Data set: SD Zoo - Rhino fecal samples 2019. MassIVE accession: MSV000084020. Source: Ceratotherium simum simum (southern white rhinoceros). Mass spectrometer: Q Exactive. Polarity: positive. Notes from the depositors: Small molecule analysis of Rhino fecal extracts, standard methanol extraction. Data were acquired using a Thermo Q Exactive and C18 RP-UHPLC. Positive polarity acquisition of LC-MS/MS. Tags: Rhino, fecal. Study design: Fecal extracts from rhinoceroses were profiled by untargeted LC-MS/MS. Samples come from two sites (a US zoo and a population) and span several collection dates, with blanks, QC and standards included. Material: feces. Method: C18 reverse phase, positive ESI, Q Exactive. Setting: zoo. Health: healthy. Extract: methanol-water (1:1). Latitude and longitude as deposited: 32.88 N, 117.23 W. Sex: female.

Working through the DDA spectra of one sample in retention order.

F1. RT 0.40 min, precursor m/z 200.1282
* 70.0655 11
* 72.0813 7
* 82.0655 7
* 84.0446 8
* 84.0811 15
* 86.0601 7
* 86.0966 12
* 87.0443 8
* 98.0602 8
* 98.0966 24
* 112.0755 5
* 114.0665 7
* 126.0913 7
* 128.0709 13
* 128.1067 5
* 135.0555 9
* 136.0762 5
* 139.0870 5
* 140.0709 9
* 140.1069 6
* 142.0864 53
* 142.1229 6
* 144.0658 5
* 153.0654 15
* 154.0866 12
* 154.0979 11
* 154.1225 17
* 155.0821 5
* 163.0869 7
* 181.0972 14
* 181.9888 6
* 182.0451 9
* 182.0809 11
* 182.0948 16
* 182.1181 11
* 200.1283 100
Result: Composition C10H18NO3+; not identified further. Confidence 0.99.
Peak assignments: 70.0655 = C4H8N+ | 72.0813 = C4H10N+ | 82.0655 = C5H8N+ | 84.0446 = C4H6NO+ | 84.0811 = C5H10N+ | 86.0601 = C4H8NO+ | 86.0966 = C5H12N+ | 87.0443 = C4H7O2+ | 98.0602 = C5H8NO+ | 98.0966 = C6H12N+ | 112.0755 = C6H10NO+ | 126.0913 = C7H12NO+ | 128.0709 = C6H10NO2+ | 128.1067 = C7H14NO+ | 136.0762 = C8H10NO+ | 140.0709 = C7H10NO2+ | 140.1069 = C8H14NO+ | 142.0864 = C7H12NO2+ | 142.1229 = C8H16NO+ | 144.0658 = C6H10NO3+ | 154.0866 = C8H12NO2+ | 154.1225 = C9H16NO+ | 182.0948 = C10H14O3+• | 182.1181 = C10H16NO2+ | 200.1283 = C10H18NO3+ (precursor)

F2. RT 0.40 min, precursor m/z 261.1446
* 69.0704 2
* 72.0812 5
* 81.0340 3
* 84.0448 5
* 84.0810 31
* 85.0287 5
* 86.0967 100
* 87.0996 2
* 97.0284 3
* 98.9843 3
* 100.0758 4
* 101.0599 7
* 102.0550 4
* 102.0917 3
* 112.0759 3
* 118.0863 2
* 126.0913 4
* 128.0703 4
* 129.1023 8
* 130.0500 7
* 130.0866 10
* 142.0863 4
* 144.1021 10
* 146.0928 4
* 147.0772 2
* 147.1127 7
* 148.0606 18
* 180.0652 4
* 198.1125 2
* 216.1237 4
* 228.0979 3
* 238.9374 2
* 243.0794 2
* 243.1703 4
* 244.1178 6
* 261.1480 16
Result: Likely formula C11H20N2O5 ([M+H]+, ion C11H21N2O5+). Confidence 0.97.
Ranked candidates for C11H20N2O5 [M+H]+: 0.11 Leu-Glu, CC(C)CC(N)C(=O)NC(CCC(=O)O)C(=O)O | 0.05 Isoleucylglutamate, CCC(C)C(N)C(=O)NC(CCC(=O)O)C(=O)O | 0.84 none of these
Peak assignments: 72.0812 = C4H10N+ | 84.0448 = C4H6NO+ | 84.0810 = C5H10N+ | 85.0287 = C4H5O2+ | 86.0967 = C5H12N+ | 101.0599 = C5H9O2+ | 129.1023 = C6H13N2O+ | 130.0500 = C5H8NO3+ | 130.0866 = C6H12NO2+ | 144.1021 = C7H14NO2+ | 147.1127 = C6H15N2O2+ | 148.0606 = C5H10NO4+ | 216.1237 = C10H18NO4+ | 244.1178 = C11H18NO5+

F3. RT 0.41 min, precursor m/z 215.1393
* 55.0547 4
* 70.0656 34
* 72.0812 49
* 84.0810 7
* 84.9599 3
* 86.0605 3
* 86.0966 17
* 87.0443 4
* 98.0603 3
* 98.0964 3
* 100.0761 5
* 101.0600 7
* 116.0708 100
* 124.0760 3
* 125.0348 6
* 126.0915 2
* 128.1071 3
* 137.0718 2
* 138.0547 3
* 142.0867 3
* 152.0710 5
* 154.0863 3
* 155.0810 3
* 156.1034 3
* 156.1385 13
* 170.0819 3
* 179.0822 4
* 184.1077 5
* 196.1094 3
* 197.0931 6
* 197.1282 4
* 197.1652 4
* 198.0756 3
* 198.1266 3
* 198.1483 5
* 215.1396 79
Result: Tentative: Valylproline (C10H18N2O3, [M+H]+), CC(C)C(N)C(=O)N1CCCC1C(=O)O, or a close isomer.
Peak assignments: 55.0547 = C4H7+ | 70.0656 = C4H8N+ | 72.0812 = C4H10N+ | 84.0810 = C5H10N+ | 86.0966 = C5H12N+ | 116.0708 = C5H10NO2+ | 170.0819 = C8H12NO3+ | 215.1396 = C10H19N2O3+ (precursor)

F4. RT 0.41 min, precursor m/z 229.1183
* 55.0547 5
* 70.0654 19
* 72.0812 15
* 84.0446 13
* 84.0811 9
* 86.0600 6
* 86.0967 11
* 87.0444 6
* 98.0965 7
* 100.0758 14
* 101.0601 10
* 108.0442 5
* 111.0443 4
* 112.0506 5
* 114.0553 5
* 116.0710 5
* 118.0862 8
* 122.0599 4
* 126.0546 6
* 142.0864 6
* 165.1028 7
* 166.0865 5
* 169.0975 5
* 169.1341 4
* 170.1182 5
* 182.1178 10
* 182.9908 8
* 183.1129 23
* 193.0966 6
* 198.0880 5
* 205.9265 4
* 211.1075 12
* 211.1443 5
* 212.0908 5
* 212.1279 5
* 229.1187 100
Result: Likely formula C10H16N2O4 ([M+H]+, ion C10H17N2O4+). Class: Carboxylic acids and derivatives. Confidence 0.82.
Peak assignments: 55.0547 = C4H7+ | 70.0654 = C4H8N+ | 72.0812 = C4H10N+ | 84.0446 = C4H6NO+ | 84.0811 = C5H10N+ | 86.0600 = C4H8NO+ | 86.0967 = C5H12N+ | 87.0444 = C4H7O2+ | 98.0965 = C6H12N+ | 100.0758 = C5H10NO+ | 101.0601 = C5H9O2+ | 108.0442 = C6H6NO+ | 111.0443 = C6H7O2+ | 114.0553 = C5H8NO2+ | 116.0710 = C5H10NO2+ | 118.0862 = C5H12NO2+ | 122.0599 = C7H8NO+ | 126.0546 = C6H8NO2+ | 142.0864 = C7H12NO2+ | 165.1028 = C9H13N2O+ | 166.0865 = C9H12NO2+ | 169.0975 = C8H13N2O2+ | 170.1182 = C9H16NO2+ | 183.1129 = C9H15N2O2+ | 193.0966 = C10H13N2O2+ | 211.1075 = C10H15N2O3+ | 229.1187 = C10H17N2O4+ (precursor)

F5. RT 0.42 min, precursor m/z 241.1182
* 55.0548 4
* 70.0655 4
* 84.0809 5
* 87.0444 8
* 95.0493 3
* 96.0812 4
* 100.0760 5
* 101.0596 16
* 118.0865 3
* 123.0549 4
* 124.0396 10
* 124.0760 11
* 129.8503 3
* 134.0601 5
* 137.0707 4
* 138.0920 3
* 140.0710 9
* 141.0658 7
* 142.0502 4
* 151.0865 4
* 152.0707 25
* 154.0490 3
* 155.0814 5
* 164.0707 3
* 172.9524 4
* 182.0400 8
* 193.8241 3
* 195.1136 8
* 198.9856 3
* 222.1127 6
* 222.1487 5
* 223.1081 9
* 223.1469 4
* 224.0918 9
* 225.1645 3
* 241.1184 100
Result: Composition C11H17N2O4+; not identified further. Confidence 0.91.
Peak assignments: 55.0548 = C4H7+ | 70.0655 = C4H8N+ | 84.0809 = C5H10N+ | 87.0444 = C4H7O2+ | 95.0493 = C6H7O+ | 96.0812 = C6H10N+ | 100.0760 = C5H10NO+ | 101.0596 = C5H9O2+ | 118.0865 = C5H12NO2+ | 123.0549 = C6H7N2O+ | 124.0396 = C6H6NO2+ | 124.0760 = C7H10NO+ | 134.0601 = C8H8NO+ | 137.0707 = C7H9N2O+ | 138.0920 = C8H12NO+ | 140.0710 = C7H10NO2+ | 141.0658 = C6H9N2O2+ | 142.0502 = C6H8NO3+ | 151.0865 = C8H11N2O+ | 152.0707 = C8H10NO2+ | 155.0814 = C7H11N2O2+ | 164.0707 = C9H10NO2+ | 195.1136 = C10H15N2O2+ | 223.1081 = C11H15N2O3+ | 224.0918 = C11H14NO4+ | 241.1184 = C11H17N2O4+ (precursor)

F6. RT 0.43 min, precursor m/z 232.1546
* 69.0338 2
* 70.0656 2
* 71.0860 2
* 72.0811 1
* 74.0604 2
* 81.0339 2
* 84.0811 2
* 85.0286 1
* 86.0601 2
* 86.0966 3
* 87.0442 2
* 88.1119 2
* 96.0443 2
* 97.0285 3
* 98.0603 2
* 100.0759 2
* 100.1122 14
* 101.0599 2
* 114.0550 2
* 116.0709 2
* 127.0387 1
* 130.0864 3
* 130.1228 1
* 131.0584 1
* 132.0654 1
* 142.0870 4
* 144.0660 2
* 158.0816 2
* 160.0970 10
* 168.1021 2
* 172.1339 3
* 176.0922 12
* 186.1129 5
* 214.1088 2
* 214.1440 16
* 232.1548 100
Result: Composition C11H22NO4+; not identified further. Confidence 0.92.
Peak assignments: 69.0338 = C4H5O+ | 70.0656 = C4H8N+ | 71.0860 = C5H11+ | 72.0811 = C4H10N+ | 74.0604 = C3H8NO+ | 81.0339 = C5H5O+ | 84.0811 = C5H10N+ | 85.0286 = C4H5O2+ | 86.0601 = C4H8NO+ | 86.0966 = C5H12N+ | 87.0442 = C4H7O2+ | 88.1119 = C5H14N+ | 96.0443 = C5H6NO+ | 97.0285 = C5H5O2+ | 98.0603 = C5H8NO+ | 100.0759 = C5H10NO+ | 100.1122 = C6H14N+ | 101.0599 = C5H9O2+ | 114.0550 = C5H8NO2+ | 116.0709 = C5H10NO2+ | 127.0387 = C6H7O3+ | 130.0864 = C6H12NO2+ | 130.1228 = C7H16NO+ | 132.0654 = C5H10NO3+ | 142.0870 = C7H12NO2+ | 144.0660 = C6H10NO3+ | 158.0816 = C7H12NO3+ | 160.0970 = C7H14NO3+ | 168.1021 = C9H14NO2+ | 172.1339 = C9H18NO2+ | 176.0922 = C7H14NO4+ | 186.1129 = C9H16NO3+ | 214.1440 = C11H20NO3+ | 232.1548 = C11H22NO4+ (precursor)

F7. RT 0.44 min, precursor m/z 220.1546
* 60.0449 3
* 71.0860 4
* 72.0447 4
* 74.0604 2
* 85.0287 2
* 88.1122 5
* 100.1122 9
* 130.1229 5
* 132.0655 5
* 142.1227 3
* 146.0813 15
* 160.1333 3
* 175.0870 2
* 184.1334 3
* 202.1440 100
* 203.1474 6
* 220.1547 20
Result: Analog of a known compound (CCCC(C)NC(C=O)C(O)C(O)C(O)CO); mass difference -30.0106, -CH2O. Ion C10H22NO4+, neutral C10H21NO4. The scaffold is a hypothesis.
Peak assignments: 60.0449 = C2H6NO+ | 71.0860 = C5H11+ | 72.0447 = C3H6NO+ | 85.0287 = C4H5O2+ | 100.1122 = C6H14N+ | 130.1229 = C7H16NO+ | 132.0655 = C5H10NO3+ | 142.1227 = C8H16NO+ | 184.1334 = C10H18NO2+ | 202.1440 = C10H20NO3+ | 220.1547 = C10H22NO4+ (precursor)

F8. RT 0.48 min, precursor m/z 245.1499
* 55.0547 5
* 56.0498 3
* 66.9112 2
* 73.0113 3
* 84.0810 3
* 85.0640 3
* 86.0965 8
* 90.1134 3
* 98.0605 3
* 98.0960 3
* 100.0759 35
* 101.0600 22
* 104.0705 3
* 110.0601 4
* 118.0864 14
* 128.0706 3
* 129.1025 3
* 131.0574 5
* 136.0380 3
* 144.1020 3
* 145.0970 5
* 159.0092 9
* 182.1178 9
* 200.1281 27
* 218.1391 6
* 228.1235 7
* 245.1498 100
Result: Composition C11H21N2O4+; not identified further. Class: Carboxylic acids and derivatives. Confidence 1.00.
Peak assignments: 55.0547 = C4H7+ | 56.0498 = C3H6N+ | 84.0810 = C5H10N+ | 85.0640 = C5H9O+ | 86.0965 = C5H12N+ | 98.0605 = C5H8NO+ | 98.0960 = C6H12N+ | 100.0759 = C5H10NO+ | 101.0600 = C5H9O2+ | 104.0705 = C4H10NO2+ | 110.0601 = C6H8NO+ | 118.0864 = C5H12NO2+ | 128.0706 = C6H10NO2+ | 129.1025 = C6H13N2O+ | 144.1020 = C7H14NO2+ | 145.0970 = C6H13N2O2+ | 182.1178 = C10H16NO2+ | 200.1281 = C10H18NO3+ | 218.1391 = C10H20NO4+ | 228.1235 = C11H18NO4+ | 245.1498 = C11H21N2O4+ (precursor)
